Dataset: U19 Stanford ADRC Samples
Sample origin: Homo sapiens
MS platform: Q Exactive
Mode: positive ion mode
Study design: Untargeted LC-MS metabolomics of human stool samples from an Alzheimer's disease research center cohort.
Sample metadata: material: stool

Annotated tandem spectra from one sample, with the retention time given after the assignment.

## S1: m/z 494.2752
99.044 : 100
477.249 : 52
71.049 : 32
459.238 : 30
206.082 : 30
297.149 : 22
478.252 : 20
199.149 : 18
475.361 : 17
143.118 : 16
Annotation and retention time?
The ion is C26H40NO8+. Retention 3.2 min.
Peak formulas, by exact mass: 477.249 C26H37O8+ (loss of NH3); 459.238 C26H35O7+ (loss of H2O + NH3); 206.082 C11H12NO3+; 199.149 C15H19+; 99.044 C5H7O2+; 71.049 C4H7O+

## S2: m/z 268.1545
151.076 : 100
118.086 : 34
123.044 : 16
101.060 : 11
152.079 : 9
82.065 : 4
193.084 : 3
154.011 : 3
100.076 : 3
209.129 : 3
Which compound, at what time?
The ion is C14H22NO4+. Retention 2.0 min.
Peak formulas, by exact mass: 151.076 C9H11O2+ (loss of C5H11NO2); 123.044 C7H7O2+ (loss of C7H15NO2); 118.086 C5H12NO2+ (loss of C9H10O2); 101.060 C5H9O2+ (loss of C9H13NO2); 82.065 C5H8N+ (loss of C9H14O4)

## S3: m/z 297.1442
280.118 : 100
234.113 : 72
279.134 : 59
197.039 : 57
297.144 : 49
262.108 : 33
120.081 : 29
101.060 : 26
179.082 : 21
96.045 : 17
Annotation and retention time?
Level 4: C14H20N2O5 | [M+H]+. Retention 0.8 min.
Peak formulas, by exact mass: 297.144 C14H21N2O5+ precursor; 280.118 C14H18NO5+ (loss of NH3); 279.134 C14H19N2O4+ (loss of H2O); 262.108 C14H16NO4+ (loss of H2O + NH3); 234.113 C13H16NO3+ (loss of CH5NO2); 179.082 C9H11N2O2+ (loss of C5H10O3); 120.081 C8H10N+ (loss of C6H11NO5); 101.060 C5H9O2+ (loss of C9H12N2O3); 96.045 C5H6NO+

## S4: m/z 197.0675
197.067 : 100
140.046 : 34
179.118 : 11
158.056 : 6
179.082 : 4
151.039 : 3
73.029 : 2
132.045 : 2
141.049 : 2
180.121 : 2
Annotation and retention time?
Likely formula C7H8N4O3 ([M+H]+, ion C7H9N4O3+). Retention 0.9 min.
Candidates for C7H8N4O3 [M+H]+, with the chance of each: 1,7-dimethyluric acid, Cn1c(=O)[nH]c2[nH]c(=O)n(C)c2c1=O (0.21); 1,9-dimethyluric acid, Cn1c(=O)[nH]c2c([nH]c(=O)n2C)c1=O (0.04); 1,3-dimethyluric acid, Cn1c(=O)c2[nH]c(=O)[nH]c2n(C)c1=O (0.04); none of these (0.71)
Peak formulas, by exact mass: 197.067 C7H9N4O3+ precursor; 158.056 C5H8N3O3+ (loss of C2HN); 140.046 C5H6N3O2+ (loss of C2H3NO); 73.029 C3H5O2+ (loss of C4H4N4O)

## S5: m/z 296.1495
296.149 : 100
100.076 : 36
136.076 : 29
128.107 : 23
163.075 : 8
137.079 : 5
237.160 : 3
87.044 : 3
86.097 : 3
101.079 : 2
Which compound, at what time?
Likely formula C15H21NO5 ([M+H]+, ion C15H22NO5+). Retention 1.7 min.
Peak formulas, by exact mass: 296.149 C15H22NO5+ precursor; 163.075 C10H11O2+ (loss of C5H11NO3); 136.076 C8H10NO+ (loss of C7H12O4); 128.107 C7H14NO+ (loss of C8H8O4); 100.076 C5H10NO+ (loss of C10H12O4); 87.044 C4H7O2+; 86.097 C5H12N+

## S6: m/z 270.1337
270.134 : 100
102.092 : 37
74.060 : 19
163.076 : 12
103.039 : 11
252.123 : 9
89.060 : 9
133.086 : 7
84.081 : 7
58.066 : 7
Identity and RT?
Likely formula C13H19NO5 ([M+H]+, ion C13H20NO5+). Retention 1.1 min.
Peak formulas, by exact mass: 270.134 C13H20NO5+ precursor; 252.123 C13H18NO4+ (loss of H2O); 163.076 C10H11O2+ (loss of C3H9NO3); 133.086 C6H13O3+ (loss of C7H7NO2); 103.039 C4H7O3+ (loss of C9H13NO2); 102.092 C5H12NO+ (loss of C8H8O4); 89.060 C4H9O2+ (loss of C9H11NO3); 84.081 C5H10N+ (loss of C8H10O5); 74.060 C3H8NO+ (loss of C10H12O4); 58.066 C3H8N+

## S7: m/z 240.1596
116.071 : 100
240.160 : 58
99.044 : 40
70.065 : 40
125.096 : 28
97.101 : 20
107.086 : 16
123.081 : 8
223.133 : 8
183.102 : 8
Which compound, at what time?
The ion is C13H22NO3+. Retention 2.8 min.
Peak formulas, by exact mass: 240.160 C13H22NO3+ precursor; 223.133 C13H19O3+ (loss of NH3); 183.102 C10H15O3+ (loss of C3H7N); 125.096 C8H13O+ (loss of C5H9NO2); 123.081 C8H11O+ (loss of C5H11NO2); 116.071 C5H10NO2+ (loss of C8H12O); 107.086 C8H11+ (loss of C5H11NO3); 99.044 C5H7O2+ (loss of C8H15NO); 97.101 C7H13+ (loss of C6H9NO3); 70.065 C4H8N+ (loss of C9H14O3)

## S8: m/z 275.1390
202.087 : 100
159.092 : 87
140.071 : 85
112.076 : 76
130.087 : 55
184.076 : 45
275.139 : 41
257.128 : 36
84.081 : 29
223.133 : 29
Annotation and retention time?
Formula only (level 4): C15H18N2O3, [M+H]+. Retention 2.5 min.
Peak formulas, by exact mass: 275.139 C15H19N2O3+ precursor; 257.128 C15H17N2O2+ (loss of H2O); 202.087 C12H12NO2+ (loss of C3H7NO); 184.076 C12H10NO+ (loss of C3H9NO2); 159.092 C10H11N2+ (loss of C5H8O3); 140.071 C7H10NO2+ (loss of C8H9NO); 130.087 C6H12NO2+ (loss of C9H7NO); 112.076 C6H10NO+ (loss of C9H9NO2); 84.081 C5H10N+ (loss of C10H9NO3)

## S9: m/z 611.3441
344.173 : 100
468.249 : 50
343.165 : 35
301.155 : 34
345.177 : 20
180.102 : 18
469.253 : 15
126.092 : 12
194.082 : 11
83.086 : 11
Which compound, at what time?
Likely formula C33H46N4O7 ([M+H]+, ion C33H47N4O7+). Retention 3.3 min.
Peak formulas, by exact mass: 468.249 C26H34N3O5+ (loss of C7H13NO2); 344.173 C19H24N2O4+•; 343.165 C19H23N2O4+; 301.155 C17H21N2O3+; 194.082 C10H12NO3+; 180.102 C10H14NO2+; 126.092 C7H12NO+; 83.086 C6H11+

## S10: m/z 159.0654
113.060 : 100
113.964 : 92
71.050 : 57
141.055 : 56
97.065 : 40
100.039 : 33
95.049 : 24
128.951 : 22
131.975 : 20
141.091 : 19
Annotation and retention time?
Likely formula C7H10O4 ([M+H]+, ion C7H11O4+). Retention 0.8 min.
Peak formulas, by exact mass: 141.055 C7H9O3+ (loss of H2O); 113.060 C6H9O2+ (loss of CH2O2); 97.065 C6H9O+ (loss of CH2O3); 95.049 C6H7O+ (loss of CH2O2 + H2O); 71.050 C4H7O+ (loss of C3H4O3)

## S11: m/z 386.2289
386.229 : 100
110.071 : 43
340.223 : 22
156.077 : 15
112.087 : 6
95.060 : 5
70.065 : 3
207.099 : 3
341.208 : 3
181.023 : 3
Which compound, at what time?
Tentative composition C18H32N3O6+. Retention 2.0 min.
Peak formulas, by exact mass: 386.229 C18H32N3O6+ precursor; 341.208 C17H29N2O5+ (loss of CH3NO); 340.223 C17H30N3O4+ (loss of CH2O2); 207.099 C7H15N2O5+ (loss of C11H17NO); 156.077 C6H10N3O2+; 112.087 C5H10N3+; 110.071 C5H8N3+; 95.060 C5H7N2+; 70.065 C4H8N+

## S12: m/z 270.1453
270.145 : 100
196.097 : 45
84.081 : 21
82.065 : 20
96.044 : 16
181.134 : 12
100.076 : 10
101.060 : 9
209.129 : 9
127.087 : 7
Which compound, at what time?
Tentative composition C12H20N3O4+. Retention 0.5 min.
Peak formulas, by exact mass: 270.145 C12H20N3O4+ precursor; 209.129 C11H17N2O2+ (loss of CH3NO2); 196.097 C10H14NO3+ (loss of C2H6N2O); 181.134 C10H17N2O+ (loss of C2H3NO3); 127.087 C6H11N2O+ (loss of C6H9NO3); 101.060 C5H9O2+ (loss of C7H11N3O2); 100.076 C5H10NO+ (loss of C7H10N2O3); 96.044 C5H6NO+ (loss of C7H14N2O3); 84.081 C5H10N+ (loss of C7H10N2O4); 82.065 C5H8N+ (loss of C7H12N2O4)

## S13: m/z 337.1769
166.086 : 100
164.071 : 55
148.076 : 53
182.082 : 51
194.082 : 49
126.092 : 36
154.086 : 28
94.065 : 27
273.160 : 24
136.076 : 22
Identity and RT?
Likely formula C17H24N2O5 ([M+H]+, ion C17H25N2O5+). Retention 3.0 min.
Peak formulas, by exact mass: 273.160 C16H21N2O2+ (loss of CH2O2 + H2O); 194.082 C10H12NO3+ (loss of C7H13NO2); 182.082 C9H12NO3+ (loss of C8H13NO2); 166.086 C9H12NO2+ (loss of C8H13NO3); 164.071 C9H10NO2+ (loss of C8H15NO3); 154.086 C8H12NO2+ (loss of C9H13NO3); 148.076 C9H10NO+ (loss of C8H15NO4); 136.076 C8H10NO+; 126.092 C7H12NO+; 94.065 C6H8N+

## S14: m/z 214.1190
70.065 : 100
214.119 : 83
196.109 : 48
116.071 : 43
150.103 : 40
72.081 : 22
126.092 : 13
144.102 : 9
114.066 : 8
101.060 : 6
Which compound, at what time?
Likely formula C9H15N3O3 ([M+H]+, ion C9H16N3O3+). Retention 0.4 min.
Candidates for C9H15N3O3 [M+H]+, with the chance of each: CC(C)C(NC(=O)C=CC(=N)N)C(=O)O (in silico) (0.10); none of these (0.90)
Peak formulas, by exact mass: 214.119 C9H16N3O3+ precursor; 196.109 C9H14N3O2+ (loss of H2O); 150.103 C8H12N3+ (loss of CH2O2 + H2O); 144.102 C7H14NO2+ (loss of C2H2N2O); 126.092 C7H12NO+ (loss of C2H4N2O2); 116.071 C5H10NO2+ (loss of C4H6N2O); 114.066 C4H8N3O+ (loss of C5H8O2); 101.060 C5H9O2+ (loss of C4H7N3O); 72.081 C4H10N+ (loss of C5H6N2O3); 70.065 C4H8N+ (loss of C5H8N2O3)

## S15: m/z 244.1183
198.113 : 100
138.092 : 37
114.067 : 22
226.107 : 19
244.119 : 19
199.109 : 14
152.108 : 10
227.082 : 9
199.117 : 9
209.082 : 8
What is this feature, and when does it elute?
Likely formula C11H17NO5 ([M+H]+, ion C11H18NO5+). Retention 1.3 min.
Candidates for C11H17NO5 [M+H]+, with the chance of each: CC(C)C(NC(=O)CC=CCC(=O)O)C(=O)O (in silico) (0.11); none of these (0.89)
Peak formulas, by exact mass: 244.119 C11H18NO5+ precursor; 226.107 C11H16NO4+ (loss of H2O); 209.082 C11H13O4+ (loss of H2O + NH3); 198.113 C10H16NO3+ (loss of CH2O2); 152.108 C9H14NO+ (loss of C2H4O4); 138.092 C8H12NO+ (loss of C3H6O4)

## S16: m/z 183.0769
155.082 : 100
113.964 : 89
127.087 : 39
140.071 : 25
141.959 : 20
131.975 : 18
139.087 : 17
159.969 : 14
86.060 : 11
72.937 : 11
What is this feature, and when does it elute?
The ion is C8H11N2O3+. Another ion of the same compound would help confirm this. Retention 0.8 min.
Peak formulas, by exact mass: 155.082 C7H11N2O2+ (loss of CO); 140.071 C7H10NO2+ (loss of HNCO); 139.087 C7H11N2O+ (loss of CO2); 127.087 C6H11N2O+ (loss of C2O2); 86.060 C4H8NO+ (loss of C4H3NO2)

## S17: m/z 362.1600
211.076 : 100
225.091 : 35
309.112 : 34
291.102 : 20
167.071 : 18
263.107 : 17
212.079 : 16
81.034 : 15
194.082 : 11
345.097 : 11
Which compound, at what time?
Likely formula C19H20O6 ([M+NH4]+, ion C19H24NO6+). Retention 2.8 min.
Candidates for C19H20O6 [M+NH4]+, with the chance of each: carpinontriol B, O=C1CCc2ccc(O)c(c2)-c2cc(ccc2O)CC(O)C(O)C1O (0.18); Carpinontriol A, O=C1CC(O)C(O)Cc2ccc(O)c(c2)-c2cc(ccc2O)CC1O (0.08); O=C1CC(O)Cc2ccc(O)c(c2)-c2cc(ccc2O)CC(O)C1O (0.08); none of these (0.66)
Peak formulas, by exact mass: 309.112 C19H17O4+ (loss of 2 H2O + NH3); 291.102 C19H15O3+ (loss of H9NO3); 263.107 C18H15O2+ (loss of CH9NO4); 225.091 C15H13O2+ (loss of C4H11NO4); 211.076 C14H11O2+ (loss of C5H13NO4); 194.082 C10H12NO3+ (loss of C9H12O3); 167.071 C9H11O3+ (loss of C10H13NO3); 81.034 C5H5O+

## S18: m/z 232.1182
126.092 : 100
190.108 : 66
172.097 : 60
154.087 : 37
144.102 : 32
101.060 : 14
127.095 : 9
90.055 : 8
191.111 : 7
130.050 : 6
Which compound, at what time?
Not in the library, but it fragments like a known compound (CC(=O)OC(C)C(NC(C)C(=O)O)C(=O)O) offset by -1.9793 = +CH2 -O. Formula C10H17NO5, [M+H]+. Treat the relationship as a lead only. Retention 2.1 min.
Peak formulas, by exact mass: 190.108 C8H16NO4+ (loss of C2H2O); 172.097 C8H14NO3+ (loss of C2H4O2); 154.087 C8H12NO2+ (loss of C2H6O3); 144.102 C7H14NO2+ (loss of C3H4O3); 130.050 C5H8NO3+ (loss of C5H10O2); 126.092 C7H12NO+ (loss of C3H6O4)

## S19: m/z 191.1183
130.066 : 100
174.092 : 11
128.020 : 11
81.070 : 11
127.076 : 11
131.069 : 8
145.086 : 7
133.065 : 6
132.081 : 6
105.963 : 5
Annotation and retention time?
The ion is C11H15N2O+. Retention 1.5 min.
Peak formulas, by exact mass: 174.092 C11H12NO+ (loss of NH3); 133.065 C9H9O+ (loss of C2H6N2); 132.081 C9H10N+ (loss of C2H5NO); 130.066 C9H8N+ (loss of C2H7NO); 81.070 C6H9+ (loss of C5H6N2O)

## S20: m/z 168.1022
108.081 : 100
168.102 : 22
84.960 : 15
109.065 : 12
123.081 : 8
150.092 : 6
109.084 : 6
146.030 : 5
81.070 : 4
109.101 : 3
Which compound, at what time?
Likely formula C9H13NO2 ([M+H]+, ion C9H14NO2+). Retention 3.1 min.
Peak formulas, by exact mass: 168.102 C9H14NO2+ precursor; 150.092 C9H12NO+ (loss of H2O); 123.081 C8H11O+ (loss of CH3NO); 109.065 C7H9O+ (loss of C2H5NO); 108.081 C7H10N+ (loss of C2H4O2); 81.070 C6H9+ (loss of C3H5NO2)

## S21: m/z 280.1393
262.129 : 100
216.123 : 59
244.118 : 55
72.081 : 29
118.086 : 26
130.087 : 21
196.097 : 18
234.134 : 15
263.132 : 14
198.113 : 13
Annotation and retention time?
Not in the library, but it fragments like a known compound (CC(C)(C)C(N)C(=O)OCC(=O)C(O)C(O)C(O)CO) offset by -14.0157 = -CH2. Likely C11H21NO7, observed as [M+H]+. The scaffold is a hypothesis. Retention 0.3 min.
Peak formulas, by exact mass: 262.129 C11H20NO6+ (loss of H2O); 244.118 C11H18NO5+ (loss of 2 H2O); 234.134 C10H20NO5+ (loss of CH2O2); 216.123 C10H18NO4+ (loss of CH2O2 + H2O); 198.113 C10H16NO3+ (loss of CH6O4); 196.097 C10H14NO3+ (loss of CH8O4); 130.087 C6H12NO2+ (loss of C5H10O5); 118.086 C5H12NO2+ (loss of C6H10O5); 72.081 C4H10N+

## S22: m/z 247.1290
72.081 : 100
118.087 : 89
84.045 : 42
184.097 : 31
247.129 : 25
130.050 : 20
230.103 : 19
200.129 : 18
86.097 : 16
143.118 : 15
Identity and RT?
Level 3: related to the [M+H]+ ion of gamma-Glutamylleucine, CC(C)CC(N=C(O)CCC(N)C(=O)O)C(=O)O, with -CH2 (-14.0157 Da). Likely C10H18N2O5, observed as [M+H]+. The formula is firmer than the structure. Retention 0.5 min.
Peak formulas, by exact mass: 247.129 C10H19N2O5+ precursor; 230.103 C10H16NO5+ (loss of NH3); 184.097 C9H14NO3+ (loss of CH5NO2); 130.050 C5H8NO3+ (loss of C5H11NO2); 118.087 C5H12NO2+ (loss of C5H7NO3); 86.097 C5H12N+ (loss of C5H7NO5); 84.045 C4H6NO+ (loss of C6H13NO4); 72.081 C4H10N+ (loss of C6H9NO5)

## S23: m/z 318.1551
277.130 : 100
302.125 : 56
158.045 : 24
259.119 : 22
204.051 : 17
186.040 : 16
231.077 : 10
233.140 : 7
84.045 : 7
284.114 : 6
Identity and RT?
The ion is C14H24NO7+. Retention 2.1 min.
Peak formulas, by exact mass: 302.125 C13H20NO7+ (loss of CH4); 284.114 C13H18NO6+ (loss of CH6O); 277.130 C12H21O7+ (loss of C2H3N); 259.119 C12H19O6+ (loss of C2H5NO); 233.140 C11H21O5+ (loss of C3H3NO2); 204.051 C7H10NO6+ (loss of C7H14O); 186.040 C7H8NO5+ (loss of C7H16O2); 158.045 C6H8NO4+ (loss of C8H16O3); 84.045 C4H6NO+

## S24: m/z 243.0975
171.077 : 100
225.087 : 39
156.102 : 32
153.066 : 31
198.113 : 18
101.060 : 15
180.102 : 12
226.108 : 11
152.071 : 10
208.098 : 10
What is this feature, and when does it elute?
The ion is C10H15N2O5+. Retention 0.9 min.
Peak formulas, by exact mass: 225.087 C10H13N2O4+ (loss of H2O); 171.077 C7H11N2O3+ (loss of C3H4O2); 156.102 C8H14NO2+ (loss of C2HNO3); 153.066 C7H9N2O2+ (loss of C3H6O3); 152.071 C8H10NO2+ (loss of C2H5NO3); 101.060 C5H9O2+ (loss of C5H6N2O3)

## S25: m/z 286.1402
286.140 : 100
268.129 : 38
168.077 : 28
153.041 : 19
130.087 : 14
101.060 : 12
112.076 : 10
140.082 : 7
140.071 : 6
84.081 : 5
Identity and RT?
The ion is C12H20N3O5+. Retention 0.4 min.
Peak formulas, by exact mass: 286.140 C12H20N3O5+ precursor; 268.129 C12H18N3O4+ (loss of H2O); 168.077 C7H10N3O2+ (loss of C5H10O3); 140.082 C6H10N3O+ (loss of C6H10O4); 140.071 C7H10NO2+ (loss of C5H10N2O3); 130.087 C6H12NO2+ (loss of C6H8N2O3); 112.076 C6H10NO+ (loss of C6H10N2O4); 101.060 C5H9O2+ (loss of C7H11N3O3); 84.081 C5H10N+

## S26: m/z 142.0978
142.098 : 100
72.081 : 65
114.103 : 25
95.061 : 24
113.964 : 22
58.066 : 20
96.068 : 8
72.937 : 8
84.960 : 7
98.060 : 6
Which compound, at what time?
The ion is C6H12N3O+. Retention 0.4 min.
Candidates for C6H11N3O [M+H]+, with the chance of each: 2-imino-1,5,5-trimethylimidazolidin-4-one, CN1C(=N)NC(=O)C1(C)C (0.31); none of these (0.69)
Peak formulas, by exact mass: 142.098 C6H12N3O+ precursor; 114.103 C5H12N3+ (loss of CO); 98.060 C5H8NO+ (loss of CH4N2); 95.061 C5H7N2+ (loss of CH5NO); 72.081 C4H10N+ (loss of C2H2N2O); 58.066 C3H8N+ (loss of C3H4N2O)

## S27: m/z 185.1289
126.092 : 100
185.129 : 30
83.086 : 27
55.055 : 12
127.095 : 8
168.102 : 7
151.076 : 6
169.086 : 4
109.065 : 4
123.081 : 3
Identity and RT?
The ion is C9H17N2O2+. Retention 2.0 min.
Peak formulas, by exact mass: 185.129 C9H17N2O2+ precursor; 168.102 C9H14NO2+ (loss of NH3); 126.092 C7H12NO+ (loss of C2H5NO); 83.086 C6H11+ (loss of C3H6N2O2); 55.055 C4H7+ (loss of C5H10N2O2)

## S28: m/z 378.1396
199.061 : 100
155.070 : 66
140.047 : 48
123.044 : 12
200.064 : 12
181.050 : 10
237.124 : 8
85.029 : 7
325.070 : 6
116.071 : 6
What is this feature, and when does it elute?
The ion is C15H24NO10+. Retention 1.1 min.
Peak formulas, by exact mass: 199.061 C9H11O5+ (loss of C6H13NO5); 181.050 C9H9O4+ (loss of C6H15NO6); 155.070 C8H11O3+; 140.047 C7H8O3+•; 123.044 C7H7O2+; 85.029 C4H5O2+

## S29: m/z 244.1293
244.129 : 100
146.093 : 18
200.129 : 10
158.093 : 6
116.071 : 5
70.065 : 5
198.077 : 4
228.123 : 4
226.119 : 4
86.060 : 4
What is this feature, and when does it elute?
The ion is C10H18N3O4+. Retention 0.5 min.
Peak formulas, by exact mass: 244.129 C10H18N3O4+ precursor; 226.119 C10H16N3O3+ (loss of H2O); 198.077 C9H12NO4+ (loss of CH6N2); 158.093 C6H12N3O2+ (loss of C4H6O2); 146.093 C5H12N3O2+ (loss of C5H6O2); 116.071 C5H10NO2+ (loss of C5H8N2O2); 86.060 C4H8NO+ (loss of C6H10N2O3); 70.065 C4H8N+ (loss of C6H10N2O4)

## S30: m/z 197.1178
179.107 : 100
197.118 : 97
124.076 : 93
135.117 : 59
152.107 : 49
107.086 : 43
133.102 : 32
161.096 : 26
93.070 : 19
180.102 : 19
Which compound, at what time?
The ion is C11H17O3+. Retention 2.9 min.
Candidates for C11H16O3 [M+H]+, with the chance of each: Loliolide, CC1(C)CC(O)CC2(C)OC(=O)C=C12 (0.19); none of these (0.81)
Peak formulas, by exact mass: 197.118 C11H17O3+ precursor; 179.107 C11H15O2+ (loss of H2O); 161.096 C11H13O+ (loss of 2 H2O); 135.117 C10H15+ (loss of CH2O3); 133.102 C10H13+ (loss of CH2O2 + H2O); 107.086 C8H11+ (loss of C3H6O3); 93.070 C7H9+ (loss of C4H8O3)

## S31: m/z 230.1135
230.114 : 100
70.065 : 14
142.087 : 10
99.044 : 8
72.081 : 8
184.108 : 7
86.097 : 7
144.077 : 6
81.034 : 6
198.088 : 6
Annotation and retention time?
Tentative composition C9H16N3O4+. Retention 0.4 min.
Peak formulas, by exact mass: 230.114 C9H16N3O4+ precursor; 198.088 C8H12N3O3+ (loss of CH4O); 184.108 C8H14N3O2+ (loss of CH2O2); 144.077 C5H10N3O2+ (loss of C4H6O2); 142.087 C7H12NO2+ (loss of C2H4N2O2); 99.044 C5H7O2+ (loss of C4H9N3O2); 86.097 C5H12N+ (loss of C4H4N2O4); 81.034 C5H5O+ (loss of C4H11N3O3); 72.081 C4H10N+ (loss of C5H6N2O4); 70.065 C4H8N+ (loss of C5H8N2O4)

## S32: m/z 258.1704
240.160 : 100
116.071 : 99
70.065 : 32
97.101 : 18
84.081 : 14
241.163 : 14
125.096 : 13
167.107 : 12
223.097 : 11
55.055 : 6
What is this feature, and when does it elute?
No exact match. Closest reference: 3-hydroxynonanoyl proline, CCCCCCC(O)CC(=O)N1CCCC1C(=O)O ([M+H]+ 272.1856), shifted by -14.0157 (-CH2). That gives C13H23NO4 ([M+H]+). The formula is firmer than the structure. Retention 2.8 min.
Peak formulas, by exact mass: 240.160 C13H22NO3+ (loss of H2O); 125.096 C8H13O+ (loss of C5H11NO3); 116.071 C5H10NO2+ (loss of C8H14O2); 97.101 C7H13+ (loss of C6H11NO4); 70.065 C4H8N+ (loss of C9H16O4); 55.055 C4H7+

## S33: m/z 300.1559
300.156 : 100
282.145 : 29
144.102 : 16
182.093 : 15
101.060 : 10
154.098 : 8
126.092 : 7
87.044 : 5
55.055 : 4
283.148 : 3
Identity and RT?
Tentative composition C13H22N3O5+. Retention 0.7 min.
Peak formulas, by exact mass: 300.156 C13H22N3O5+ precursor; 282.145 C13H20N3O4+ (loss of H2O); 182.093 C8H12N3O2+ (loss of C5H10O3); 154.098 C7H12N3O+ (loss of C6H10O4); 144.102 C7H14NO2+ (loss of C6H8N2O3); 126.092 C7H12NO+ (loss of C6H10N2O4); 101.060 C5H9O2+ (loss of C8H13N3O3); 87.044 C4H7O2+; 55.055 C4H7+

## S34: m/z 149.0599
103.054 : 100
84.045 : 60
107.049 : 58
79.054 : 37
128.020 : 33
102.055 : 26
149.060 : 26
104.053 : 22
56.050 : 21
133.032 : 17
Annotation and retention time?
Likely formula C9H8O2 ([M+H]+, ion C9H9O2+). Retention 0.6 min.
Peak formulas, by exact mass: 149.060 C9H9O2+ precursor; 107.049 C7H7O+ (loss of C2H2O); 103.054 C8H7+ (loss of CH2O2); 79.054 C6H7+ (loss of C3H2O2)

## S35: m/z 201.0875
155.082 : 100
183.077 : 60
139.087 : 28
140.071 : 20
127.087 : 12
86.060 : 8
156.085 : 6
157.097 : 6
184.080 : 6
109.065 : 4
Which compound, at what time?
Likely formula C8H12N2O4 ([M+H]+, ion C8H13N2O4+). Retention 0.8 min.
Peak formulas, by exact mass: 183.077 C8H11N2O3+ (loss of H2O); 157.097 C7H13N2O2+ (loss of CO2); 155.082 C7H11N2O2+ (loss of CH2O2); 140.071 C7H10NO2+ (loss of CH3NO2); 139.087 C7H11N2O+ (loss of CH2O3); 127.087 C6H11N2O+ (loss of C2H2O3); 109.065 C7H9O+ (loss of CH4N2O3); 86.060 C4H8NO+ (loss of C4H5NO3)

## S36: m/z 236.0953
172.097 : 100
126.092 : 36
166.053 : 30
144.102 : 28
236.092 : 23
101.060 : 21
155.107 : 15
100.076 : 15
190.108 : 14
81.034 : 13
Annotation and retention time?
Best formula C9H17NO4S as [M+H]+; not identified further. Retention 0.6 min.
Peak formulas, by exact mass: 190.108 C8H16NO4+ (loss of CH2S); 172.097 C8H14NO3+ (loss of CH4OS); 166.053 C5H12NO3S+ (loss of C4H6O); 155.107 C9H15O2+ (loss of H3NO2S); 144.102 C7H14NO2+ (loss of C2H4O2S); 126.092 C7H12NO+ (loss of C2H6O3S); 101.060 C5H9O2+ (loss of C4H9NO2S); 100.076 C5H10NO+ (loss of C4H8O3S); 81.034 C5H5O+ (loss of C4H13NO3S)
